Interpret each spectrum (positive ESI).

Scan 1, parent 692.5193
strong: 551.504 [C35H67O4+]
medium: 638.416, 629.008, 556.614, 553.506, 552.509, 552.429, 521.926, 452.112, 443.974, 411.169, 405.141, 313.279, 280.940, 240.246, 239.239, 221.228, 136.121, 114.135, 109.101 [C8H13+], 97.106, 85.100 [C6H13+]
What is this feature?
PE 32:0, C37H74NO8P, [M+H]+; phosphatidylethanolamine by its class-specific fragments. Observed at 8.1 min.

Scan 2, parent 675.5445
strong: 184.072 [C5H15NO4P+]
medium: 527.989, 185.077, 64.006
weak: 675.548 [C37H76N2O6P+ (precursor)], 638.030, 576.998, 575.328, 559.348, 532.296, 487.894, 452.941, 399.217, 350.017, 265.275, 262.066, 192.968, 186.080, 176.026, 148.038 [C8H6NO2+], 147.016, 135.006
What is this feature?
Fragments are those of a sphingomyelin. Mass fits SM 32:1;O2, C37H75N2O6P, as [M+H]+. Sum composition; the individual chains are not resolved. Observed at 7.9 min.

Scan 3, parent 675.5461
strong: 184.073 [C5H15NO4P+]
medium: 584.856, 206.200, 185.076, 135.117 [C10H15+], 124.998 [C4HN2O3+], 99.126
weak: 535.328, 521.986, 497.287, 476.753, 433.192, 410.956, 407.145, 395.236, 345.957, 337.271, 246.981, 226.960, 186.078, 161.120, 86.096 [C5H12N+]
Identity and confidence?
SM 32:1;O2, C37H75N2O6P, [M+H]+; sphingomyelin by its class-specific fragments. Observed at 7.9 min.

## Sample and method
Mass spectrometer: maXis
Run details: run type: blank
Study: CF Strains Todd Hewitt Agar
Tags: Cystic fibrosis, bacterial isolates
